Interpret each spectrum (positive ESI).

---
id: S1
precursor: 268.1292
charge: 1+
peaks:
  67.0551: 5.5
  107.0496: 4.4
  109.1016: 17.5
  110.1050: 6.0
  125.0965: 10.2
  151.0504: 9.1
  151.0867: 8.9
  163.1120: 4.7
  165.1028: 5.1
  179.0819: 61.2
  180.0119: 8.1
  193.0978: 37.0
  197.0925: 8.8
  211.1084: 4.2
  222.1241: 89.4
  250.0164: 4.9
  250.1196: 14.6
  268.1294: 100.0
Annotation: Ion formula probably C12H18N3O4+. (p = 0.78). Elutes at 11.5 min.
Fragment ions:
- 67.0551 C5H7+
- 107.0496 C7H7O+ (loss of C5H11N3O3)
- 109.1016 C8H13+ (loss of C4H5N3O4)
- 125.0965 C8H13O+ (loss of C4H5N3O3)
- 151.0504 C7H7N2O2+ (loss of C5H11NO2)
- 151.0867 C8H11N2O+ (loss of C4H7NO3)
- 163.1120 C11H15O+ (loss of CH3N3O3)
- 165.1028 C9H13N2O+ (loss of C3H5NO3)
- 179.0819 C9H11N2O2+ (loss of C3H7NO2)
- 193.0978 C10H13N2O2+ (loss of C2H5NO2)
- 197.0925 C9H13N2O3+ (loss of C3H5NO)
- 211.1084 C10H15N2O3+ (loss of C2H3NO)
- 222.1241 C11H16N3O2+ (loss of CH2O2)
- 250.1196 C12H16N3O3+ (loss of H2O)
- 268.1294 C12H18N3O4+ (precursor)

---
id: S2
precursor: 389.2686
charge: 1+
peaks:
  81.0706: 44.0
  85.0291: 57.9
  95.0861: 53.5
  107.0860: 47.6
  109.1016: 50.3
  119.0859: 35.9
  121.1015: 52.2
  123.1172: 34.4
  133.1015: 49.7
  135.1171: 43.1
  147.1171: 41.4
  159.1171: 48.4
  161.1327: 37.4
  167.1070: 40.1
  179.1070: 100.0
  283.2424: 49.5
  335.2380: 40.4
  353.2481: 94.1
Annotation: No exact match. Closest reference: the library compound, CC(C(O)CC(=O)O)C1CCC2C3C(O)CC4CC(O)CCC4(C)C3CCC12C ([M+H-H2O]+ 391.2843), shifted by -2.0157 (-H2). 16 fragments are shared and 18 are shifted. Ion formula C24H37O4+. The link is tentative. Elutes at 11.5 min.
Fragment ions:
- 95.0861 C7H11+
- 107.0860 C8H11+
- 109.1016 C8H13+
- 119.0859 C9H11+
- 121.1015 C9H13+
- 123.1172 C9H15+
- 133.1015 C10H13+
- 135.1171 C10H15+
- 147.1171 C11H15+
- 159.1171 C12H15+
- 161.1327 C12H17+
- 167.1070 C10H15O2+
- 179.1070 C11H15O2+
- 283.2424 C21H31+ (loss of C3H6O4)
- 335.2380 C24H31O+ (loss of 3 H2O)
- 353.2481 C24H33O2+ (loss of 2 H2O)

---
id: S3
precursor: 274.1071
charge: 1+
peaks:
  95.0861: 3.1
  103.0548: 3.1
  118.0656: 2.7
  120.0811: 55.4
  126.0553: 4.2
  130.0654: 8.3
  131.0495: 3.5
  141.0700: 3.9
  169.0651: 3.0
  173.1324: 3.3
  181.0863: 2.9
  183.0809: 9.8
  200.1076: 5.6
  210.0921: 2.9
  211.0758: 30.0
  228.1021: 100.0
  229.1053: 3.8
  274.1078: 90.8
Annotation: C15H16NO4+; most likely C15H15NO4 as [M+H]+. No structure assigned. Class: Carboxylic acids and derivatives. (p = 0.77). Elutes at 11.5 min.
Fragment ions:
- 120.0811 C8H10N+ (loss of C7H6O4)
- 126.0553 C6H8NO2+ (loss of C9H8O2)
- 130.0654 C9H8N+ (loss of C6H8O4)
- 183.0809 C13H11O+ (loss of C2H5NO3)
- 200.1076 C13H14NO+ (loss of C2H2O3)
- 211.0758 C14H11O2+ (loss of CH5NO2)
- 228.1021 C14H14NO2+ (loss of CH2O2)
- 274.1078 C15H16NO4+ (precursor)

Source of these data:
Organism or sample type: Mus musculus
MS platform: Q-Exactive
Study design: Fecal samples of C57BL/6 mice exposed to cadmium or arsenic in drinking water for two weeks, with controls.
Sample metadata: material: feces; strain: C57BL/6; time: 2 weeks exposure; medium: drinking water; method: nanoLC Q-Exactive positive DDA
Data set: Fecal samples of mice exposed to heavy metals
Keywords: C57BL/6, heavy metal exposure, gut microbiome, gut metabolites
